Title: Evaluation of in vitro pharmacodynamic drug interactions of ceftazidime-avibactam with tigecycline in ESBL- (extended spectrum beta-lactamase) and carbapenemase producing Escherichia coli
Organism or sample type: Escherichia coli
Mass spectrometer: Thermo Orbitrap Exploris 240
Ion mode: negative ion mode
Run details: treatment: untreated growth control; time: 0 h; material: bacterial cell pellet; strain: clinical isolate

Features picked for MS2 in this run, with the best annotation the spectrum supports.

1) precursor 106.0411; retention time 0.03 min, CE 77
• m/z 41.0146 intensidad 51
• m/z 64.0194 intensidad 8 C4H2N-
• m/z 65.0146 intensidad 11 C3HN2-
• m/z 106.0413 intensidad 100 C5H4N3- precursor
Call: Likely formula C5H5N3 ([M-H]-, ion C5H4N3-). Confidence 0.90.
Possible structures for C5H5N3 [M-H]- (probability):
  5-ethynyl-1H-imidazol-2-amine, C#Cc1cnc(N)[nH]1, p=0.11
  CC(CC#N)=NC#N (in silico), p=0.04
  not listed, p=0.85

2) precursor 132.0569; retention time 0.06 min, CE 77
• m/z 42.9750 intensidad 21
• m/z 50.0037 intensidad 36 C3N-
• m/z 65.0144 intensidad 29 C3HN2-
• m/z 67.0303 intensidad 100 C3H3N2-
• m/z 81.0459 intensidad 34
• m/z 91.0303 intensidad 78 C5H3N2-
• m/z 105.0460 intensidad 36 C6H5N2-
• m/z 132.0572 intensidad 40 C7H6N3- precursor
Call: Likely formula C7H7N3 ([M-H]-, ion C7H6N3-). Confidence 0.99.
Possible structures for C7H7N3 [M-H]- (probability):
  imidazo[1,2-a]pyridin-5-amine, Nc1cccc2nccn12, p=0.09
  1-(1H-pyrrol-2-yl)imidazole, c1c[nH]c(-n2ccnc2)c1, p=0.08
  1-(1H-pyrrol-3-yl)imidazole, c1cn(-c2cc[nH]c2)cn1, p=0.03
  not listed, p=0.80

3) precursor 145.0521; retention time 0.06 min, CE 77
• m/z 64.0193 intensidad 9 C4H2N-
• m/z 77.0148 intensidad 12 C4HN2-
• m/z 118.0413 intensidad 100 C6H4N3-
• m/z 145.0520 intensidad 38 C7H5N4- precursor
Call: Likely formula C7H6N4 ([M-H]-, ion C7H5N4-). Confidence 0.99.

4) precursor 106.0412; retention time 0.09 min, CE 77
• m/z 41.0146 intensidad 43
• m/z 64.0194 intensidad 6 C4H2N-
• m/z 65.0147 intensidad 6 C3HN2-
• m/z 106.0413 intensidad 100 C5H4N3- precursor
Call: Likely formula C5H5N3 ([M-H]-, ion C5H4N3-). Confidence 0.90.
Possible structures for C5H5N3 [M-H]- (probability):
  5-ethynyl-1H-imidazol-2-amine, C#Cc1cnc(N)[nH]1, p=0.11
  CC(CC#N)=NC#N (in silico), p=0.04
  not listed, p=0.85

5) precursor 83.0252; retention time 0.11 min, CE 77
• m/z 40.0069 intensidad 5
• m/z 40.0193 intensidad 5 C2H2N-
• m/z 41.0146 intensidad 27
• m/z 41.9986 intensidad 11 CNO-
• m/z 83.0253 intensidad 100 C3H3N2O- precursor
Call: Likely formula C3H4N2O ([M-H]-, ion C3H3N2O-). Confidence 0.98.
Possible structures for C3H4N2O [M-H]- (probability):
  N-cyanoacetamide, CC(=O)NC#N, p=0.25
  not listed, p=0.75

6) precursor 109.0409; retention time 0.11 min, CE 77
• m/z 50.0038 intensidad 22 C3N-
• m/z 58.0300 intensidad 13
• m/z 67.0303 intensidad 100 C3H3N2-
• m/z 82.0300 intensidad 36 C4H4NO-
• m/z 109.0407 intensidad 54 C5H5N2O- precursor
Call: Likely formula C5H6N2O ([M-H]-, ion C5H5N2O-). Confidence 0.99.
Possible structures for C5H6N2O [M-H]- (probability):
  N-[(Z)-2-cyanoethenyl]acetamide, CC(=O)NC=CC#N, p=0.36
  N-(1-cyanoethenyl)acetamide, C=C(C#N)NC(C)=O, p=0.12
  1-Acetylimidazole, CC(=O)n1ccnc1, p=0.04
  not listed, p=0.48

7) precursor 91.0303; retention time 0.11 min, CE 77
• m/z 40.0194 intensidad 20
• m/z 50.0037 intensidad 51 C3N-
• m/z 64.0067 intensidad 21 C3N2-•
• m/z 91.0304 intensidad 100 C5H3N2- precursor
Call: Ion formula C5H3N2-; adduct and structure open. Confidence 1.00.

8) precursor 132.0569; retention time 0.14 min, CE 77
• m/z 65.0149 intensidad 28 C3HN2-
• m/z 67.0303 intensidad 77 C3H3N2-
• m/z 91.0304 intensidad 64 C5H3N2-
• m/z 132.0571 intensidad 100 C7H6N3- precursor
Call: Likely formula C7H7N3 ([M-H]-, ion C7H6N3-). Confidence 0.98.

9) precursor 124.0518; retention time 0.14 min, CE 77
• m/z 41.0147 intensidad 100
• m/z 82.0414 intensidad 39 C3H4N3-
• m/z 124.0518 intensidad 17 C5H6N3O- precursor
Call: Likely formula C5H7N3O ([M-H]-, ion C5H6N3O-). Confidence 0.93.

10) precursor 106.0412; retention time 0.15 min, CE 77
• m/z 41.0146 intensidad 62
• m/z 64.0193 intensidad 10 C4H2N-
• m/z 65.0146 intensidad 13 C3HN2-
• m/z 106.0412 intensidad 100 C5H4N3- precursor
Call: Likely formula C5H5N3 ([M-H]-, ion C5H4N3-). Confidence 0.90.
Possible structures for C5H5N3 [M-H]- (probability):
  5-ethynyl-1H-imidazol-2-amine, C#Cc1cnc(N)[nH]1, p=0.11
  CC(CC#N)=NC#N (in silico), p=0.04
  not listed, p=0.85

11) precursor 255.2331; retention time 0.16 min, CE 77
• m/z 110.9867 intensidad 2
• m/z 127.0769 intensidad 2 C7H11O2-
• m/z 183.1387 intensidad 3 C11H19O2-
• m/z 255.2332 intensidad 100 C16H31O2- precursor
Call: Ion formula C16H31O2-; adduct and structure open. Confidence 1.00.

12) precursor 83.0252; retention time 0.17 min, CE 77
• m/z 40.0067 intensidad 8
• m/z 41.0146 intensidad 33
• m/z 41.9986 intensidad 11 CNO-
• m/z 45.0432 intensidad 5
• m/z 54.9984 intensidad 5
• m/z 62.9455 intensidad 5
• m/z 68.0015 intensidad 6 C2N2O-•
• m/z 79.9683 intensidad 6
• m/z 81.1090 intensidad 5
• m/z 83.0253 intensidad 100 C3H3N2O- precursor
Call: Likely formula C3H4N2O ([M-H]-, ion C3H3N2O-). Confidence 0.93.
Possible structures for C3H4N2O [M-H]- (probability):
  N-cyanoacetamide, CC(=O)NC#N, p=0.19
  not listed, p=0.81

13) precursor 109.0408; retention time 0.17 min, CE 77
• m/z 50.0039 intensidad 15 C3N-
• m/z 67.0304 intensidad 93 C3H3N2-
• m/z 82.0302 intensidad 30 C4H4NO-
• m/z 89.0336 intensidad 12
• m/z 109.0410 intensidad 100 C5H5N2O- precursor
Call: Likely formula C5H6N2O ([M-H]-, ion C5H5N2O-). Confidence 0.98.
Possible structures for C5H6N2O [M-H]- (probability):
  N-[(Z)-2-cyanoethenyl]acetamide, CC(=O)NC=CC#N, p=0.36
  N-(1-cyanoethenyl)acetamide, C=C(C#N)NC(C)=O, p=0.12
  1-Acetylimidazole, CC(=O)n1ccnc1, p=0.04
  not listed, p=0.48

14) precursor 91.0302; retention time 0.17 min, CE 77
• m/z 40.0195 intensidad 9
• m/z 50.0036 intensidad 32 C3N-
• m/z 64.0192 intensidad 15 C4H2N-
• m/z 91.0303 intensidad 100 C5H3N2- precursor
Call: Ion formula C5H3N2-; adduct and structure open. Confidence 1.00.

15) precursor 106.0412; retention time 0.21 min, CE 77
• m/z 41.0146 intensidad 77
• m/z 64.0194 intensidad 12 C4H2N-
• m/z 65.0147 intensidad 14 C3HN2-
• m/z 106.0413 intensidad 100 C5H4N3- precursor
Call: Likely formula C5H5N3 ([M-H]-, ion C5H4N3-). Confidence 0.90.
Possible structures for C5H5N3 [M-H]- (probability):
  5-ethynyl-1H-imidazol-2-amine, C#Cc1cnc(N)[nH]1, p=0.11
  CC(CC#N)=NC#N (in silico), p=0.04
  not listed, p=0.85

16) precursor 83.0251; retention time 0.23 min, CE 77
• m/z 40.0068 intensidad 7
• m/z 40.0193 intensidad 13 C2H2N-
• m/z 41.0146 intensidad 54
• m/z 41.9987 intensidad 12 CNO-
• m/z 47.0489 intensidad 5
• m/z 68.0017 intensidad 9 C2N2O-•
• m/z 83.0253 intensidad 100 C3H3N2O- precursor
Call: Ion formula C3H3N2O-; adduct and structure open. Confidence 1.00.

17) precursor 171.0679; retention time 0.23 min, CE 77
• m/z 65.0148 intensidad 81 C3HN2-
• m/z 85.0528 intensidad 30
• m/z 105.0458 intensidad 56 C6H5N2-
• m/z 130.0421 intensidad 36 C7H4N3-
• m/z 144.0567 intensidad 58 C8H6N3-
• m/z 171.0681 intensidad 100 C9H7N4- precursor
Call: Likely formula C9H8N4 ([M-H]-, ion C9H7N4-). Confidence 0.96.
Possible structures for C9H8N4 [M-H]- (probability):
  2,2-dimethylpropane-1,1,3,3-tetracarbonitrile, CC(C)(C(C#N)C#N)C(C#N)C#N, p=0.16
  2-ethylpropane-1,1,3,3-tetracarbonitrile, CCC(C(C#N)C#N)C(C#N)C#N, p=0.16
  not listed, p=0.68

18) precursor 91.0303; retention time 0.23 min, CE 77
• m/z 40.0194 intensidad 19
• m/z 50.0036 intensidad 48 C3N-
• m/z 64.0067 intensidad 13 C3N2-•
• m/z 64.0193 intensidad 11 C4H2N-
• m/z 91.0303 intensidad 100 C5H3N2- precursor
Call: Ion formula C5H3N2-; adduct and structure open. Confidence 1.00.

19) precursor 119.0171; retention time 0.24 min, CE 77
• m/z 59.9673 intensidad 8
• m/z 60.9754 intensidad 13 CHOS-
• m/z 73.0704 intensidad 3
• m/z 76.9701 intensidad 61 CHO2S-
• m/z 101.0067 intensidad 9 C4H5OS-
• m/z 119.0172 intensidad 100 C4H7O2S- precursor
Call: Tentative composition C4H7O2S-. Likely class: Sulfonyls. Confidence 0.51.

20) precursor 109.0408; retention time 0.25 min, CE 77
• m/z 40.0193 intensidad 16 C2H2N-
• m/z 41.9986 intensidad 21 CNO-
• m/z 49.0375 intensidad 7
• m/z 50.0037 intensidad 21 C3N-
• m/z 58.0301 intensidad 11
• m/z 65.0147 intensidad 14 C3HN2-
• m/z 67.0303 intensidad 100 C3H3N2-
• m/z 82.0302 intensidad 32 C4H4NO-
• m/z 99.9829 intensidad 7
• m/z 109.0409 intensidad 70 C5H5N2O- precursor
Call: Likely formula C5H6N2O ([M-H]-, ion C5H5N2O-). Confidence 0.99.
Possible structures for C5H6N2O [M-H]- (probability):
  N-[(Z)-2-cyanoethenyl]acetamide, CC(=O)NC=CC#N, p=0.31
  N-(1-cyanoethenyl)acetamide, C=C(C#N)NC(C)=O, p=0.08
  not listed, p=0.61

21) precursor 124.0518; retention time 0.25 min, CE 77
• m/z 41.0146 intensidad 100
• m/z 41.9986 intensidad 18 CNO-
• m/z 58.9607 intensidad 15
• m/z 82.0302 intensidad 34 C4H4NO-
• m/z 82.0413 intensidad 53 C3H4N3-
• m/z 124.0517 intensidad 48 C5H6N3O- precursor
Call: Ion formula C5H6N3O-; adduct and structure open. Confidence 1.00.

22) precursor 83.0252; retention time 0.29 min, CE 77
• m/z 40.0067 intensidad 8
• m/z 40.0194 intensidad 11 C2H2N-
• m/z 41.0146 intensidad 41
• m/z 41.9987 intensidad 15 CNO-
• m/z 68.0019 intensidad 10 C2N2O-•
• m/z 83.0253 intensidad 100 C3H3N2O- precursor
Call: Ion formula C3H3N2O-; adduct and structure open. Confidence 1.00.

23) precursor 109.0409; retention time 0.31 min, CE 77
• m/z 41.9987 intensidad 11 CNO-
• m/z 50.0038 intensidad 15 C3N-
• m/z 58.0300 intensidad 8
• m/z 65.0146 intensidad 10 C3HN2-
• m/z 67.0303 intensidad 100 C3H3N2-
• m/z 81.9710 intensidad 7
• m/z 82.0302 intensidad 20 C4H4NO-
• m/z 109.0408 intensidad 58 C5H5N2O- precursor
Call: Likely formula C5H6N2O ([M-H]-, ion C5H5N2O-). Confidence 0.98.
Possible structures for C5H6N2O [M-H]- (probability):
  N-[(Z)-2-cyanoethenyl]acetamide, CC(=O)NC=CC#N, p=0.36
  N-(1-cyanoethenyl)acetamide, C=C(C#N)NC(C)=O, p=0.12
  1-Acetylimidazole, CC(=O)n1ccnc1, p=0.04
  not listed, p=0.48

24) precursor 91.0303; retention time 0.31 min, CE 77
• m/z 40.0193 intensidad 17
• m/z 50.0039 intensidad 52 C3N-
• m/z 64.0069 intensidad 19 C3N2-•
• m/z 64.0198 intensidad 13 C4H2N-
• m/z 91.0301 intensidad 100 C5H3N2- precursor
Call: Ion formula C5H3N2-; adduct and structure open. Confidence 1.00.

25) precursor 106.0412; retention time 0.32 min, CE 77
• m/z 41.0146 intensidad 45
• m/z 64.0194 intensidad 9 C4H2N-
• m/z 65.0146 intensidad 9 C3HN2-
• m/z 106.0413 intensidad 100 C5H4N3- precursor
Call: Likely formula C5H5N3 ([M-H]-, ion C5H4N3-). Confidence 0.90.
Possible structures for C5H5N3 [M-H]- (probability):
  5-ethynyl-1H-imidazol-2-amine, C#Cc1cnc(N)[nH]1, p=0.11
  CC(CC#N)=NC#N (in silico), p=0.04
  not listed, p=0.85

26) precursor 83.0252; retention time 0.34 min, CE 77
• m/z 40.0068 intensidad 22
• m/z 41.0146 intensidad 58
• m/z 41.9986 intensidad 11 CNO-
• m/z 66.9354 intensidad 7
• m/z 83.0252 intensidad 100 C3H3N2O- precursor
Call: Likely formula C3H4N2O ([M-H]-, ion C3H3N2O-). Confidence 0.98.
Possible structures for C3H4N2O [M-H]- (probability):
  N-cyanoacetamide, CC(=O)NC#N, p=0.20
  not listed, p=0.80

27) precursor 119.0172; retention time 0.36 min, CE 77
• m/z 45.9445 intensidad 3
• m/z 59.9674 intensidad 7
• m/z 60.9753 intensidad 13 CHOS-
• m/z 76.9702 intensidad 62 CHO2S-
• m/z 93.1025 intensidad 3
• m/z 94.9810 intensidad 4
• m/z 96.8799 intensidad 4
• m/z 101.0065 intensidad 5 C4H5OS-
• m/z 119.0172 intensidad 100 C4H7O2S- precursor
Call: Tentative composition C4H7O2S-. Likely class: Sulfonyls. Confidence 0.51.

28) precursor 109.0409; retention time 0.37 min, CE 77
• m/z 41.0579 intensidad 8
• m/z 41.9987 intensidad 12 CNO-
• m/z 60.8902 intensidad 6
• m/z 67.0303 intensidad 82 C3H3N2-
• m/z 82.0300 intensidad 25 C4H4NO-
• m/z 109.0409 intensidad 100 C5H5N2O- precursor
Call: Likely formula C5H6N2O ([M-H]-, ion C5H5N2O-). Confidence 0.99.
Possible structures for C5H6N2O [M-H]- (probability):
  N-(1-cyanoethenyl)acetamide, C=C(C#N)NC(C)=O, p=0.08
  1-(1H-pyrazol-4-yl)ethanone, CC(=O)c1cn[nH]c1, p=0.08
  not listed, p=0.84

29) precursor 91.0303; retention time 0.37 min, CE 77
• m/z 50.0038 intensidad 24 C3N-
• m/z 64.0196 intensidad 18 C4H2N-
• m/z 86.0501 intensidad 10
• m/z 91.0302 intensidad 100 C5H3N2- precursor
Call: Likely formula C5H4N2 ([M-H]-, ion C5H3N2-). Confidence 0.96.
Possible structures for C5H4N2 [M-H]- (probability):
  Pyrrole-2-carbonitrile, N#Cc1ccc[nH]1, p=0.24
  1H-pyrrole-3-carbonitrile, N#Cc1cc[nH]c1, p=0.07
  4-isocyanobuta-1,3-dien-1-imine, [C-]#[N+]C=CC=C=N, p=0.03
  not listed, p=0.66

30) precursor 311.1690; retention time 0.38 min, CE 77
• m/z 79.9576 intensidad 31
• m/z 119.0513 intensidad 14 C8H7O-
• m/z 183.0129 intensidad 25 C8H7O3S-
• m/z 274.8820 intensidad 10
• m/z 311.1695 intensidad 100 C17H27O3S- precursor
Call: Likely formula C17H28O3S ([M-H]-, ion C17H27O3S-). Likely class: Benzene and substituted derivatives. Confidence 0.99.
Possible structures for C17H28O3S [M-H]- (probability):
  4-undecan-3-ylbenzenesulfonic acid, CCCCCCCCC(CC)c1ccc(S(=O)(=O)O)cc1, p=0.14
  4-undecan-2-ylbenzenesulfonic acid, CCCCCCCCCC(C)c1ccc(S(=O)(=O)O)cc1, p=0.08
  not listed, p=0.78

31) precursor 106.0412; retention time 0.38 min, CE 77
• m/z 41.0146 intensidad 44
• m/z 64.0193 intensidad 8 C4H2N-
• m/z 65.0147 intensidad 8 C3HN2-
• m/z 106.0413 intensidad 100 C5H4N3- precursor
Call: Likely formula C5H5N3 ([M-H]-, ion C5H4N3-). Confidence 0.90.
Possible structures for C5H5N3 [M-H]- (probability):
  5-ethynyl-1H-imidazol-2-amine, C#Cc1cnc(N)[nH]1, p=0.11
  CC(CC#N)=NC#N (in silico), p=0.04
  not listed, p=0.85

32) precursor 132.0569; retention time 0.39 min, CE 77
• m/z 65.0147 intensidad 26 C3HN2-
• m/z 67.0304 intensidad 51 C3H3N2-
• m/z 82.0649 intensidad 12
• m/z 88.9494 intensidad 14
• m/z 91.0303 intensidad 94 C5H3N2-
• m/z 105.0464 intensidad 33 C6H5N2-
• m/z 132.0568 intensidad 100 C7H6N3- precursor
Call: Likely formula C7H7N3 ([M-H]-, ion C7H6N3-). Confidence 0.97.
Possible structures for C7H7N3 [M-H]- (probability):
  imidazo[1,2-a]pyridin-5-amine, Nc1cccc2nccn12, p=0.09
  1-(1H-pyrrol-2-yl)imidazole, c1c[nH]c(-n2ccnc2)c1, p=0.08
  1-(1H-pyrrol-3-yl)imidazole, c1cn(-c2cc[nH]c2)cn1, p=0.03
  not listed, p=0.80

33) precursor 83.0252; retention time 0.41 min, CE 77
• m/z 40.0194 intensidad 9 C2H2N-
• m/z 41.0146 intensidad 32
• m/z 41.9987 intensidad 8 CNO-
• m/z 45.9388 intensidad 5
• m/z 68.0018 intensidad 6 C2N2O-•
• m/z 83.0253 intensidad 100 C3H3N2O- precursor
Call: Ion formula C3H3N2O-; adduct and structure open. Confidence 1.00.
